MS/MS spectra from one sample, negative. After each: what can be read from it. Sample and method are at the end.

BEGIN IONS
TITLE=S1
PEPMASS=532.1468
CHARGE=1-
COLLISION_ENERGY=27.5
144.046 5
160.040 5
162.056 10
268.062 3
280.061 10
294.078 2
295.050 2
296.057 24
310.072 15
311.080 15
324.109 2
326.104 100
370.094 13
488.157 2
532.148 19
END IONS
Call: Likely formula C25H27NO12 ([M-H]-, ion C25H26NO12-). (p = 0.97).
Assigned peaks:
- m/z 144.046 C9H6NO-
- m/z 160.040 C9H6NO2-
- m/z 162.056 C9H8NO2-
- m/z 280.061 C16H10NO4-
- m/z 296.057 C16H10NO5-
- m/z 310.072 C17H12NO5-
- m/z 311.080 C17H13NO5-•
- m/z 326.104 C18H16NO5-
- m/z 370.094 C19H16NO7-
- m/z 532.148 C25H26NO12- (precursor)

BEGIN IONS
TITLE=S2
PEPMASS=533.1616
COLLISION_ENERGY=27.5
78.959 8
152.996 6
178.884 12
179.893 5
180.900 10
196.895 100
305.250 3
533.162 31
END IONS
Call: Unknown.

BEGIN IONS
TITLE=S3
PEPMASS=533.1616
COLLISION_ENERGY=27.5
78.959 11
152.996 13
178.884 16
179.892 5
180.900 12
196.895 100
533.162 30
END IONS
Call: Unassigned.

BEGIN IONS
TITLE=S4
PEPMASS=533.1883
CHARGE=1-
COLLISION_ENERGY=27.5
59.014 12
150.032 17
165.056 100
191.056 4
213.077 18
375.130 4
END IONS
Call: Ion formula C23H33O14-; adduct and structure open. Class: Organooxygen compounds. (p = 0.99).
Assigned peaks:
- m/z 59.014 C2H3O2-
- m/z 150.032 C8H6O3-•
- m/z 165.056 C9H9O3-
- m/z 213.077 C10H13O5-
- m/z 375.130 C16H23O10-

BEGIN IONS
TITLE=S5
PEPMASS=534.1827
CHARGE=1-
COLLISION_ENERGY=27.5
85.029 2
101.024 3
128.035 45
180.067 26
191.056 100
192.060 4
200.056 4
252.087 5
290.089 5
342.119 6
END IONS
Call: Tentative composition C22H32NO14-. (p = 0.51).
Assigned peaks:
- m/z 128.035 C5H6NO3-
- m/z 180.067 C9H10NO3-
- m/z 191.056 C7H11O6-
- m/z 252.087 C12H14NO5-
- m/z 290.089 C11H16NO8-
- m/z 342.119 C15H20NO8-

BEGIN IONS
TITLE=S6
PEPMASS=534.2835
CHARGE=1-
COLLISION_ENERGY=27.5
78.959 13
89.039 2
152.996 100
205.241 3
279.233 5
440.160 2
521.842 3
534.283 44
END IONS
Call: Likely formula C25H46NO9P ([M-H]-, ion C25H45NO9P-). Class: Glycerophospholipids. (p = 0.99).
Chance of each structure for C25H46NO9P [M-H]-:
- CCCCCC=CCC=CCCCCCCCC(=O)OCC(O)COP(=O)(O)OC(C)C(N)C(=O)O (in silico): 0.15
- CCCCCC=CCC=CCCCCCCCC(=O)OCC(O)COP(=O)(O)OCC(NC)C(=O)O (in silico): 0.03
- something else: 0.82
Assigned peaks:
- m/z 78.959 O3P-
- m/z 152.996 C3H6O5P-
- m/z 279.233 C18H31O2-
- m/z 534.283 C25H45NO9P- (precursor)

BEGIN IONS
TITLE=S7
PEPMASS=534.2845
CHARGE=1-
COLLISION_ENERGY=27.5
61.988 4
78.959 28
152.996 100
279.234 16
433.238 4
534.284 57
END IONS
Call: Likely formula C25H46NO9P ([M-H]-, ion C25H45NO9P-). Class: Glycerophospholipids. (p = 0.99).
Chance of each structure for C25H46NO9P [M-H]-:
- CCCCCC=CCC=CCCCCCCCC(=O)OCC(O)COP(=O)(O)OC(C)C(N)C(=O)O (in silico): 0.15
- CCCCCC=CCC=CCCCCCCCC(=O)OCC(O)COP(=O)(O)OCC(NC)C(=O)O (in silico): 0.03
- something else: 0.82
Assigned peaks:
- m/z 78.959 O3P-
- m/z 152.996 C3H6O5P-
- m/z 279.234 C18H31O2-
- m/z 433.238 C21H38O7P-
- m/z 534.284 C25H45NO9P- (precursor)

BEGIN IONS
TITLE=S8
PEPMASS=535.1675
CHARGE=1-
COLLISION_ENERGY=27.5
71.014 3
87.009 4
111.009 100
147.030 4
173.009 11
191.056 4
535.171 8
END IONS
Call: Ion formula C22H31O15-; adduct and structure open. (p = 0.97).
Assigned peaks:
- m/z 111.009 C5H3O3-
- m/z 147.030 C5H7O5-
- m/z 173.009 C6H5O6-
- m/z 535.171 C22H31O15- (precursor)

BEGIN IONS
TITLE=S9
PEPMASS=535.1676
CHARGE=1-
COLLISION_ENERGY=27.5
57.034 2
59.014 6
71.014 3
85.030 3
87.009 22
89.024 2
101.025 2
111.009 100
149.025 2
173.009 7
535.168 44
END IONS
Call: Likely formula C22H32O15 ([M-H]-, ion C22H31O15-). (p = 0.94).
Assigned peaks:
- m/z 59.014 C2H3O2-
- m/z 87.009 C3H3O3-
- m/z 111.009 C5H3O3-
- m/z 173.009 C6H5O6-
- m/z 535.168 C22H31O15- (precursor)

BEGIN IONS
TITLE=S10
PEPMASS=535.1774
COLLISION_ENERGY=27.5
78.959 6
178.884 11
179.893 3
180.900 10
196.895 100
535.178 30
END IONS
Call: Unknown.

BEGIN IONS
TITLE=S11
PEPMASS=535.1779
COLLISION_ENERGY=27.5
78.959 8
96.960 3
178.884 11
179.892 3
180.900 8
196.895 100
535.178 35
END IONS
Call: Unassigned.

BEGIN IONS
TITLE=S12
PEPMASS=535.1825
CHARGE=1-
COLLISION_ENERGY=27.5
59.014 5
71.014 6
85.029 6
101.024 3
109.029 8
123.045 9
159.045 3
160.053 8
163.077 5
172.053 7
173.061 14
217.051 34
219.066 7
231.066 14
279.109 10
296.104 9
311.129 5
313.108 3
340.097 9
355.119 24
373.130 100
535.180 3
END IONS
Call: Likely formula C26H32O12 ([M-H]-, ion C26H31O12-). (p = 0.99).
Assigned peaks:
- m/z 59.014 C2H3O2-
- m/z 71.014 C3H3O2-
- m/z 85.029 C4H5O2-
- m/z 109.029 C6H5O2-
- m/z 123.045 C7H7O2-
- m/z 163.077 C10H11O2-
- m/z 173.061 C11H9O2-
- m/z 217.051 C12H9O4-
- m/z 219.066 C12H11O4-
- m/z 231.066 C13H11O4-
- m/z 279.109 C11H19O8-
- m/z 311.129 C19H19O4-
- m/z 355.119 C20H19O6-
- m/z 373.130 C20H21O7-
- m/z 535.180 C26H31O12- (precursor)

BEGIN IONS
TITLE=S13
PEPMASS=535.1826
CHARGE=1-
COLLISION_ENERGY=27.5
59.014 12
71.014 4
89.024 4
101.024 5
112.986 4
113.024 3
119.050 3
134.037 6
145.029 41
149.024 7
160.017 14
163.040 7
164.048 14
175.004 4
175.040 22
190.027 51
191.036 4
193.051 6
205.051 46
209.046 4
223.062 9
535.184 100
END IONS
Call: Likely formula C26H32O12 ([M-H]-, ion C26H31O12-). (p = 0.96).
Assigned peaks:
- m/z 59.014 C2H3O2-
- m/z 71.014 C3H3O2-
- m/z 89.024 C3H5O3-
- m/z 101.024 C4H5O3-
- m/z 113.024 C5H5O3-
- m/z 119.050 C8H7O-
- m/z 134.037 C8H6O2-•
- m/z 145.029 C9H5O2-
- m/z 149.024 C8H5O3-
- m/z 163.040 C9H7O3-
- m/z 164.048 C9H8O3-•
- m/z 175.040 C10H7O3-
- m/z 190.027 C10H6O4-•
- m/z 191.036 C10H7O4-
- m/z 193.051 C10H9O4-
- m/z 205.051 C11H9O4-
- m/z 209.046 C10H9O5-
- m/z 223.062 C11H11O5-
- m/z 535.184 C26H31O12- (precursor)

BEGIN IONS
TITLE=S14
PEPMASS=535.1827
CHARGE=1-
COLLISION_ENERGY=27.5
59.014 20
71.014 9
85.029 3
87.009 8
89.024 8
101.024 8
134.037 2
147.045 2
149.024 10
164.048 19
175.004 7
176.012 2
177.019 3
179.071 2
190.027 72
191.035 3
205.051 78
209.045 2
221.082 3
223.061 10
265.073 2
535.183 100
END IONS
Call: Likely formula C26H32O12 ([M-H]-, ion C26H31O12-). (p = 0.99).
Assigned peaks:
- m/z 59.014 C2H3O2-
- m/z 71.014 C3H3O2-
- m/z 87.009 C3H3O3-
- m/z 89.024 C3H5O3-
- m/z 101.024 C4H5O3-
- m/z 149.024 C8H5O3-
- m/z 164.048 C9H8O3-•
- m/z 177.019 C9H5O4-
- m/z 190.027 C10H6O4-•
- m/z 205.051 C11H9O4-
- m/z 223.061 C11H11O5-
- m/z 535.183 C26H31O12- (precursor)

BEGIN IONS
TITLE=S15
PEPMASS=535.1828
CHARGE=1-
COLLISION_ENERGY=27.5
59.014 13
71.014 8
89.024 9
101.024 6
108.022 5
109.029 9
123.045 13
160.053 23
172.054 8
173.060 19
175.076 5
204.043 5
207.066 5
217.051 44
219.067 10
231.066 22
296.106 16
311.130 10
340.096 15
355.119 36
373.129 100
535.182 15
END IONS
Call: Likely formula C26H32O12 ([M-H]-, ion C26H31O12-). (p = 1.00).
Assigned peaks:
- m/z 59.014 C2H3O2-
- m/z 71.014 C3H3O2-
- m/z 89.024 C3H5O3-
- m/z 101.024 C4H5O3-
- m/z 109.029 C6H5O2-
- m/z 123.045 C7H7O2-
- m/z 160.053 C10H8O2-•
- m/z 173.060 C11H9O2-
- m/z 175.076 C11H11O2-
- m/z 207.066 C11H11O4-
- m/z 217.051 C12H9O4-
- m/z 219.067 C12H11O4-
- m/z 231.066 C13H11O4-
- m/z 296.106 C18H16O4-•
- m/z 311.130 C19H19O4-
- m/z 340.096 C19H16O6-•
- m/z 355.119 C20H19O6-
- m/z 373.129 C20H21O7-
- m/z 535.182 C26H31O12- (precursor)

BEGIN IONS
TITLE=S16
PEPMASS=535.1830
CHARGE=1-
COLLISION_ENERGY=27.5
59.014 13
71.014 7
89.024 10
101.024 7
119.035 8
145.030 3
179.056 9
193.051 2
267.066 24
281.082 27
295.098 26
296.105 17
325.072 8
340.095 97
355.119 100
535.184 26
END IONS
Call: Likely formula C26H32O12 ([M-H]-, ion C26H31O12-). (p = 0.93).
Assigned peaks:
- m/z 59.014 C2H3O2-
- m/z 71.014 C3H3O2-
- m/z 89.024 C3H5O3-
- m/z 101.024 C4H5O3-
- m/z 119.035 C4H7O4-
- m/z 179.056 C6H11O6-
- m/z 267.066 C16H11O4-
- m/z 281.082 C17H13O4-
- m/z 295.098 C18H15O4-
- m/z 296.105 C18H16O4-•
- m/z 325.072 C18H13O6-
- m/z 340.095 C19H16O6-•
- m/z 355.119 C20H19O6-
- m/z 535.184 C26H31O12- (precursor)

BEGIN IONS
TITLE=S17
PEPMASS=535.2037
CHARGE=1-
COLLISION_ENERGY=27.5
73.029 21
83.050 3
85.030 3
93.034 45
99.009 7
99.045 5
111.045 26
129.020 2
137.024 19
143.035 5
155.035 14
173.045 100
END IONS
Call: The ion is best explained as C23H35O14-.
Assigned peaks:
- m/z 73.029 C3H5O2-
- m/z 93.034 C6H5O-
- m/z 99.009 C4H3O3-
- m/z 99.045 C5H7O2-
- m/z 111.045 C6H7O2-
- m/z 137.024 C7H5O3-
- m/z 143.035 C6H7O4-
- m/z 155.035 C7H7O4-
- m/z 173.045 C7H9O5-

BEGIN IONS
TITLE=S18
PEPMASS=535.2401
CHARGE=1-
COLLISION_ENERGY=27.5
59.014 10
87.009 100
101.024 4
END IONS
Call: Tentative composition C24H39O13-. (p = 0.88).
Assigned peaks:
- m/z 59.014 C2H3O2-
- m/z 87.009 C3H3O3-

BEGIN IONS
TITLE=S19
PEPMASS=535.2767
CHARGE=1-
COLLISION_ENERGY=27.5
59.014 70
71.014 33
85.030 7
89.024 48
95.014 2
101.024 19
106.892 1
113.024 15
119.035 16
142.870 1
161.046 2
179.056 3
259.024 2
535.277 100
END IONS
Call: Likely formula C25H44O12 ([M-H]-, ion C25H43O12-). (p = 0.97).
Assigned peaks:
- m/z 59.014 C2H3O2-
- m/z 71.014 C3H3O2-
- m/z 85.030 C4H5O2-
- m/z 89.024 C3H5O3-
- m/z 101.024 C4H5O3-
- m/z 113.024 C5H5O3-
- m/z 119.035 C4H7O4-
- m/z 179.056 C6H11O6-
- m/z 535.277 C25H43O12- (precursor)

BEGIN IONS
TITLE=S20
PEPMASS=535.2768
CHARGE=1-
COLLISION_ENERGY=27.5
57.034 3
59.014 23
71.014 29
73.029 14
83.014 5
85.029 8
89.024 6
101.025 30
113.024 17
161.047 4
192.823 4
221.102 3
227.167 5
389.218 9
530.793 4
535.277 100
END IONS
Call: Likely formula C25H44O12 ([M-H]-, ion C25H43O12-). (p = 0.94).
Assigned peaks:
- m/z 57.034 C3H5O-
- m/z 59.014 C2H3O2-
- m/z 71.014 C3H3O2-
- m/z 73.029 C3H5O2-
- m/z 83.014 C4H3O2-
- m/z 85.029 C4H5O2-
- m/z 89.024 C3H5O3-
- m/z 101.025 C4H5O3-
- m/z 113.024 C5H5O3-
- m/z 221.102 C9H17O6-
- m/z 389.218 C19H33O8-
- m/z 535.277 C25H43O12- (precursor)

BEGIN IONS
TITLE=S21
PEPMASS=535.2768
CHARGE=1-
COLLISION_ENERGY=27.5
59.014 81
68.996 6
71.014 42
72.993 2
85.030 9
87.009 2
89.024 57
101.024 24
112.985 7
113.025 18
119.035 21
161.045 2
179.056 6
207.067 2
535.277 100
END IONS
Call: Ion formula C25H43O12-; adduct and structure open. (p = 1.00).
Assigned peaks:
- m/z 59.014 C2H3O2-
- m/z 71.014 C3H3O2-
- m/z 85.030 C4H5O2-
- m/z 89.024 C3H5O3-
- m/z 101.024 C4H5O3-
- m/z 113.025 C5H5O3-
- m/z 119.035 C4H7O4-
- m/z 179.056 C6H11O6-
- m/z 535.277 C25H43O12- (precursor)

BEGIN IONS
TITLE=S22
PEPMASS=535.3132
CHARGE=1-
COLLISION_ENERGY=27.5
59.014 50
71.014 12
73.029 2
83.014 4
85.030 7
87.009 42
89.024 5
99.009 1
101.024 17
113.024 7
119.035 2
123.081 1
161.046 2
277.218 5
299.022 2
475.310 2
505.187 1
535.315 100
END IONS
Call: Likely formula C26H48O11 ([M-H]-, ion C26H47O11-). (p = 0.93).
Assigned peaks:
- m/z 59.014 C2H3O2-
- m/z 71.014 C3H3O2-
- m/z 73.029 C3H5O2-
- m/z 83.014 C4H3O2-
- m/z 85.030 C4H5O2-
- m/z 87.009 C3H3O3-
- m/z 89.024 C3H5O3-
- m/z 101.024 C4H5O3-
- m/z 113.024 C5H5O3-
- m/z 277.218 C18H29O2-
- m/z 535.315 C26H47O11- (precursor)

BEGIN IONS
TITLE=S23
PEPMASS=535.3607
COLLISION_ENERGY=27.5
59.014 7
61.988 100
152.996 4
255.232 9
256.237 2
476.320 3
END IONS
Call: No confident match or formula.

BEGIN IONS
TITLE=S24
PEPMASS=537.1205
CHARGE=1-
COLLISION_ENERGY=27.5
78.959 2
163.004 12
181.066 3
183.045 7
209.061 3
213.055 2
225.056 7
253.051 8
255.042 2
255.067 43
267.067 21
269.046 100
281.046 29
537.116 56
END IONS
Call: Ion formula C31H21O9-; adduct and structure open. (p = 0.97).
Assigned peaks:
- m/z 183.045 C12H7O2-
- m/z 225.056 C14H9O3-
- m/z 253.051 C15H9O4-
- m/z 255.067 C15H11O4-
- m/z 267.067 C16H11O4-
- m/z 269.046 C15H9O5-
- m/z 281.046 C16H9O5-
- m/z 537.116 C31H21O9- (precursor)

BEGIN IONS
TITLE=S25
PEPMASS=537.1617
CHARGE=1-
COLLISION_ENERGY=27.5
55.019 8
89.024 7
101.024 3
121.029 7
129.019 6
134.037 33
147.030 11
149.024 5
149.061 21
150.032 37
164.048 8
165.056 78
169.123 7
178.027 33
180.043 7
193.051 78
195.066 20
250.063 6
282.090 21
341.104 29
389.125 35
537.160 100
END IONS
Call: Likely formula C25H30O13 ([M-H]-, ion C25H29O13-). Class: Lignan glycosides. (p = 0.99).
Assigned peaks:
- m/z 55.019 C3H3O-
- m/z 89.024 C3H5O3-
- m/z 101.024 C4H5O3-
- m/z 121.029 C7H5O2-
- m/z 129.019 C5H5O4-
- m/z 134.037 C8H6O2-•
- m/z 147.030 C5H7O5-
- m/z 149.024 C8H5O3-
- m/z 149.061 C9H9O2-
- m/z 150.032 C8H6O3-•
- m/z 165.056 C9H9O3-
- m/z 169.123 C10H17O2-
- m/z 178.027 C9H6O4-•
- m/z 193.051 C10H9O4-
- m/z 195.066 C10H11O4-
- m/z 282.090 C17H14O4-•
- m/z 341.104 C19H17O6-
- m/z 389.125 C20H21O8-
- m/z 537.160 C25H29O13- (precursor)

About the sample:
Source given for the study: Coptis chinensis
Instrument: Q Exactive
Dataset: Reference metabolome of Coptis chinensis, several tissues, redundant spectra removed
